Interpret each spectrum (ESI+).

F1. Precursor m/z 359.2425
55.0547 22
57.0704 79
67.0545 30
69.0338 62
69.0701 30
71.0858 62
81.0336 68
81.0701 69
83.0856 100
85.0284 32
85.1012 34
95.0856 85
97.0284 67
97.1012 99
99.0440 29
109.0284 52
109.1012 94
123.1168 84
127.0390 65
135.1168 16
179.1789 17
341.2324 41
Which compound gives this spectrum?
Best ion formula, uncertain: C19H35O6+. (p = 0.84). Retention 300 s.
Fragment ions: m/z 341.2324 C19H33O5+ | m/z 179.1789 C13H23+ | m/z 135.1168 C10H15+ | m/z 127.0390 C6H7O3+ | m/z 123.1168 C9H15+ | m/z 109.1012 C8H13+ | m/z 109.0284 C6H5O2+ | m/z 99.0440 C5H7O2+ | m/z 97.1012 C7H13+ | m/z 97.0284 C5H5O2+ | m/z 95.0856 C7H11+ | m/z 85.1012 C6H13+ | m/z 85.0284 C4H5O2+ | m/z 83.0856 C6H11+ | m/z 81.0701 C6H9+ | m/z 81.0336 C5H5O+ | m/z 71.0858 C5H11+ | m/z 69.0701 C5H9+ | m/z 69.0338 C4H5O+ | m/z 67.0545 C5H7+ | m/z 57.0704 C4H9+ | m/z 55.0547 C4H7+
Chance of each structure for C19H36O7 [M+H-H2O]+: CCCCCCCCCCCCC(=O)OCC1OC(O)C(O)C(O)C1O (in silico), p=0.12 | CCCCCCCCCCCC(=O)OCC1OC(OC)C(O)C(O)C1O, p=0.07 | CCCCCCCCCCCCC(=O)OC1C(O)C(O)C(O)C(O)C1O (in silico), p=0.05 | something else, p=0.76

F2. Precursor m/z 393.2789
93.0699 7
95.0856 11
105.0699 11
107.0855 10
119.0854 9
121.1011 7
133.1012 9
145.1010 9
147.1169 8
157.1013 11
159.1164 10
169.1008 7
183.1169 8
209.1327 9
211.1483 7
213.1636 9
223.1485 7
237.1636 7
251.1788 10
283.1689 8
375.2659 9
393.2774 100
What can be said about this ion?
Ion formula C27H37O2+; adduct and structure open. (p = 0.97). Retention 308 s.
Fragment ions: m/z 393.2774 precursor | m/z 283.1689 C19H23O2+ | m/z 251.1788 C19H23+ | m/z 237.1636 C18H21+ | m/z 223.1485 C17H19+ | m/z 213.1636 C16H21+ | m/z 211.1483 C16H19+ | m/z 209.1327 C16H17+ | m/z 183.1169 C14H15+ | m/z 169.1008 C13H13+ | m/z 159.1164 C12H15+ | m/z 157.1013 C12H13+ | m/z 147.1169 C11H15+ | m/z 145.1010 C11H13+ | m/z 133.1012 C10H13+ | m/z 121.1011 C9H13+ | m/z 119.0854 C9H11+ | m/z 107.0855 C8H11+ | m/z 105.0699 C8H9+ | m/z 95.0856 C7H11+ | m/z 93.0699 C7H9+

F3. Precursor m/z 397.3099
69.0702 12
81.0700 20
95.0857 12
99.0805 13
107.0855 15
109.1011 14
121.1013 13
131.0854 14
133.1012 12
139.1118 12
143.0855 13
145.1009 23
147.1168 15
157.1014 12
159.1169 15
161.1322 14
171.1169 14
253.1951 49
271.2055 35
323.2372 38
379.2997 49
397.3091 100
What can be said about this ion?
Ion formula C27H41O2+; adduct and structure open. Likely class: Steroids and steroid derivatives. (p = 1.00). Retention 305 s.
Fragment ions: m/z 397.3091 precursor | m/z 379.2997 C27H39O+ | m/z 323.2372 C23H31O+ | m/z 271.2055 C19H27O+ | m/z 253.1951 C19H25+ | m/z 171.1169 C13H15+ | m/z 161.1322 C12H17+ | m/z 159.1169 C12H15+ | m/z 157.1014 C12H13+ | m/z 147.1168 C11H15+ | m/z 145.1009 C11H13+ | m/z 143.0855 C11H11+ | m/z 139.1118 C9H15O+ | m/z 133.1012 C10H13+ | m/z 131.0854 C10H11+ | m/z 121.1013 C9H13+ | m/z 109.1011 C8H13+ | m/z 107.0855 C8H11+ | m/z 99.0805 C6H11O+ | m/z 95.0857 C7H11+ | m/z 81.0700 C6H9+ | m/z 69.0702 C5H9+

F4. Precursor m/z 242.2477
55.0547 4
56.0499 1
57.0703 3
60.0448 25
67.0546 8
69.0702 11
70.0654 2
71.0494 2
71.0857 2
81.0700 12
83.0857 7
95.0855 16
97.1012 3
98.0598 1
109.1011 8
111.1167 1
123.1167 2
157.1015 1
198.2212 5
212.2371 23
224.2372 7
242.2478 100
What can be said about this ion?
Ion formula C15H32NO+; adduct and structure open. (p = 1.00). Retention 305 s.
Fragment ions: m/z 242.2478 precursor | m/z 224.2372 C15H30N+ | m/z 212.2371 C14H30N+ | m/z 198.2212 C13H28N+ | m/z 123.1167 C9H15+ | m/z 109.1011 C8H13+ | m/z 97.1012 C7H13+ | m/z 95.0855 C7H11+ | m/z 83.0857 C6H11+ | m/z 81.0700 C6H9+ | m/z 71.0857 C5H11+ | m/z 71.0494 C4H7O+ | m/z 70.0654 C4H8N+ | m/z 69.0702 C5H9+ | m/z 67.0546 C5H7+ | m/z 60.0448 C2H6NO+ | m/z 57.0703 C4H9+ | m/z 56.0499 C3H6N+ | m/z 55.0547 C4H7+

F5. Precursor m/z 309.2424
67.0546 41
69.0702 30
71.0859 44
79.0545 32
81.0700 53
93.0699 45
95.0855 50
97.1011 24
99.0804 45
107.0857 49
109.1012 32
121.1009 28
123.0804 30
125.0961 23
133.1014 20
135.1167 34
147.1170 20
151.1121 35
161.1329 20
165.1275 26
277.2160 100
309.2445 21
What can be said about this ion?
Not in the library, but it fragments like FA 18:3;O offset by +14.0157 = +CH2. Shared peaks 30, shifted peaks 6. So [M+H]+ of C19H32O3. Suggests one more CH2 (methylated form or homolog). Treat the relationship as a lead only. Retention 307 s.
Fragment ions: m/z 309.2445 precursor | m/z 277.2160 C18H29O2+ | m/z 165.1275 C11H17O+ | m/z 161.1329 C12H17+ | m/z 151.1121 C10H15O+ | m/z 147.1170 C11H15+ | m/z 135.1167 C10H15+ | m/z 133.1014 C10H13+ | m/z 125.0961 C8H13O+ | m/z 123.0804 C8H11O+ | m/z 121.1009 C9H13+ | m/z 109.1012 C8H13+ | m/z 107.0857 C8H11+ | m/z 99.0804 C6H11O+ | m/z 97.1011 C7H13+ | m/z 95.0855 C7H11+ | m/z 93.0699 C7H9+ | m/z 81.0700 C6H9+ | m/z 79.0545 C6H7+ | m/z 71.0859 C5H11+ | m/z 69.0702 C5H9+ | m/z 67.0546 C5H7+

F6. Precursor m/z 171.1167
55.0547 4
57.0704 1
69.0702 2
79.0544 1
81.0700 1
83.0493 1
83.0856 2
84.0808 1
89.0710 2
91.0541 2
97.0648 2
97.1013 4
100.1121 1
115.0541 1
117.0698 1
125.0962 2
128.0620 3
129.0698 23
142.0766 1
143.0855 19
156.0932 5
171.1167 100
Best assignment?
Ion formula C13H15+; adduct and structure open. (p = 0.95). Retention 300 s.
Fragment ions: m/z 171.1167 precursor | m/z 156.0932 C12H12+• | m/z 143.0855 C11H11+ | m/z 129.0698 C10H9+ | m/z 128.0620 C10H8+• | m/z 117.0698 C9H9+ | m/z 115.0541 C9H7+ | m/z 91.0541 C7H7+ | m/z 83.0856 C6H11+ | m/z 81.0700 C6H9+ | m/z 79.0544 C6H7+ | m/z 69.0702 C5H9+ | m/z 57.0704 C4H9+ | m/z 55.0547 C4H7+

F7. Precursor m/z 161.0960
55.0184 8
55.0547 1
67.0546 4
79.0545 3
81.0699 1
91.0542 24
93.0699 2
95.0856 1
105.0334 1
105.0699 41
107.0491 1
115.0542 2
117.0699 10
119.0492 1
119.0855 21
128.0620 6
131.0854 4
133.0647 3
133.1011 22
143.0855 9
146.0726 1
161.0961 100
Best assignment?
Ion formula C11H13O+; adduct and structure open. (p = 1.00). Retention 305 s.
Fragment ions: m/z 161.0961 precursor | m/z 143.0855 C11H11+ | m/z 133.1011 C10H13+ | m/z 133.0647 C9H9O+ | m/z 131.0854 C10H11+ | m/z 128.0620 C10H8+• | m/z 119.0855 C9H11+ | m/z 117.0699 C9H9+ | m/z 105.0699 C8H9+ | m/z 93.0699 C7H9+ | m/z 91.0542 C7H7+ | m/z 79.0545 C6H7+ | m/z 67.0546 C5H7+ | m/z 55.0184 C3H3O+

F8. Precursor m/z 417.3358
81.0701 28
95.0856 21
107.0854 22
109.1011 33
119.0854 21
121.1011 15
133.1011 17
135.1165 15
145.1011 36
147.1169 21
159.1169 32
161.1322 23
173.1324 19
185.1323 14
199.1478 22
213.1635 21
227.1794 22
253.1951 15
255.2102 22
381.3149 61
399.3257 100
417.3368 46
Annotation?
Ion formula C27H45O3+; adduct and structure open. Likely class: Steroids and steroid derivatives. (p = 1.00). Retention 303 s.
Fragment ions: m/z 417.3368 precursor | m/z 399.3257 C27H43O2+ | m/z 381.3149 C27H41O+ | m/z 255.2102 C19H27+ | m/z 227.1794 C17H23+ | m/z 213.1635 C16H21+ | m/z 199.1478 C15H19+ | m/z 185.1323 C14H17+ | m/z 173.1324 C13H17+ | m/z 161.1322 C12H17+ | m/z 159.1169 C12H15+ | m/z 147.1169 C11H15+ | m/z 145.1011 C11H13+ | m/z 135.1165 C10H15+ | m/z 133.1011 C10H13+ | m/z 121.1011 C9H13+ | m/z 119.0854 C9H11+ | m/z 109.1011 C8H13+ | m/z 107.0854 C8H11+ | m/z 95.0856 C7H11+ | m/z 81.0701 C6H9+

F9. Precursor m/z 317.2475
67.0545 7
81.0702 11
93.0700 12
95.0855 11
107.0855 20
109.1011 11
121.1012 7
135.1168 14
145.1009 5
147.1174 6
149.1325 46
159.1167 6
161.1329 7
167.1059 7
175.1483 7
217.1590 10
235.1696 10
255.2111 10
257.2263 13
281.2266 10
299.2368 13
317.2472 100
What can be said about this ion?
Ion formula C21H33O2+; adduct and structure open. Likely class: Steroids and steroid derivatives. (p = 1.00). Retention 309 s.
Fragment ions: m/z 317.2472 precursor | m/z 299.2368 C21H31O+ | m/z 281.2266 C21H29+ | m/z 257.2263 C19H29+ | m/z 255.2111 C19H27+ | m/z 235.1696 C15H23O2+ | m/z 217.1590 C15H21O+ | m/z 175.1483 C13H19+ | m/z 167.1059 C10H15O2+ | m/z 161.1329 C12H17+ | m/z 159.1167 C12H15+ | m/z 149.1325 C11H17+ | m/z 147.1174 C11H15+ | m/z 145.1009 C11H13+ | m/z 135.1168 C10H15+ | m/z 121.1012 C9H13+ | m/z 109.1011 C8H13+ | m/z 107.0855 C8H11+ | m/z 95.0855 C7H11+ | m/z 93.0700 C7H9+ | m/z 81.0702 C6H9+ | m/z 67.0545 C5H7+
Chance of each structure for C21H32O2 [M+H]+: CC(=O)C1=CCC2C3CCC4CC(O)CCC4(C)C3CCC12C, p=0.23 | CC(=O)C1CC(=O)C2C3CCC4CCCCC4(C)C3CCC12C, p=0.03 | something else, p=0.74

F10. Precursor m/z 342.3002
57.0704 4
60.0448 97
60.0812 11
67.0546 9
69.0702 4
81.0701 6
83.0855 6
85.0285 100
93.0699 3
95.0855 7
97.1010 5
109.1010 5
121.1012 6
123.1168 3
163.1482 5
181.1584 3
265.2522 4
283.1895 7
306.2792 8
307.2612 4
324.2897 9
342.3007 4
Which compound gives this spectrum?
Ion formula C20H40NO3+; adduct and structure open. (p = 1.00). Retention 301 s.
Fragment ions: m/z 342.3007 precursor | m/z 324.2897 C20H38NO2+ | m/z 306.2792 C20H36NO+ | m/z 265.2522 C18H33O+ | m/z 163.1482 C12H19+ | m/z 121.1012 C9H13+ | m/z 109.1010 C8H13+ | m/z 97.1010 C7H13+ | m/z 95.0855 C7H11+ | m/z 85.0285 C4H5O2+ | m/z 83.0855 C6H11+ | m/z 81.0701 C6H9+ | m/z 67.0546 C5H7+ | m/z 60.0812 C3H10N+ | m/z 60.0448 C2H6NO+ | m/z 57.0704 C4H9+

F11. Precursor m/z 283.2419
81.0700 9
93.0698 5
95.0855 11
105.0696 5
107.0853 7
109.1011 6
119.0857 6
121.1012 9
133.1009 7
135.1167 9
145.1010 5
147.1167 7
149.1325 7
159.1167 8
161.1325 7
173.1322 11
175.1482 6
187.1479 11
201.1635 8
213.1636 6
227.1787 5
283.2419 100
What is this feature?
Ion formula C21H31+; adduct and structure open. (p = 0.95). Retention 306 s.
Fragment ions: m/z 283.2419 precursor | m/z 227.1787 C17H23+ | m/z 213.1636 C16H21+ | m/z 201.1635 C15H21+ | m/z 187.1479 C14H19+ | m/z 175.1482 C13H19+ | m/z 173.1322 C13H17+ | m/z 161.1325 C12H17+ | m/z 159.1167 C12H15+ | m/z 149.1325 C11H17+ | m/z 147.1167 C11H15+ | m/z 145.1010 C11H13+ | m/z 135.1167 C10H15+ | m/z 133.1009 C10H13+ | m/z 121.1012 C9H13+ | m/z 119.0857 C9H11+ | m/z 109.1011 C8H13+ | m/z 107.0853 C8H11+ | m/z 105.0696 C8H9+ | m/z 95.0855 C7H11+ | m/z 93.0698 C7H9+ | m/z 81.0700 C6H9+

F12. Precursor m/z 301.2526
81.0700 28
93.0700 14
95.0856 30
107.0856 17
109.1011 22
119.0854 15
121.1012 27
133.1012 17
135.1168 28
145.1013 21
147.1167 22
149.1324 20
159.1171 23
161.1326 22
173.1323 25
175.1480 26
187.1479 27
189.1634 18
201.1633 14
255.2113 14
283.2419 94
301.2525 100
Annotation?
Ion formula C21H33O+; adduct and structure open. Likely class: Steroids and steroid derivatives. (p = 1.00). Retention 306 s.
Fragment ions: m/z 301.2525 precursor | m/z 283.2419 C21H31+ | m/z 255.2113 C19H27+ | m/z 201.1633 C15H21+ | m/z 189.1634 C14H21+ | m/z 187.1479 C14H19+ | m/z 175.1480 C13H19+ | m/z 173.1323 C13H17+ | m/z 161.1326 C12H17+ | m/z 159.1171 C12H15+ | m/z 149.1324 C11H17+ | m/z 147.1167 C11H15+ | m/z 145.1013 C11H13+ | m/z 135.1168 C10H15+ | m/z 133.1012 C10H13+ | m/z 121.1012 C9H13+ | m/z 119.0854 C9H11+ | m/z 109.1011 C8H13+ | m/z 107.0856 C8H11+ | m/z 95.0856 C7H11+ | m/z 93.0700 C7H9+ | m/z 81.0700 C6H9+

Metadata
Source given for the study: environmental samples
Acquired on: Q Exactive
Preparation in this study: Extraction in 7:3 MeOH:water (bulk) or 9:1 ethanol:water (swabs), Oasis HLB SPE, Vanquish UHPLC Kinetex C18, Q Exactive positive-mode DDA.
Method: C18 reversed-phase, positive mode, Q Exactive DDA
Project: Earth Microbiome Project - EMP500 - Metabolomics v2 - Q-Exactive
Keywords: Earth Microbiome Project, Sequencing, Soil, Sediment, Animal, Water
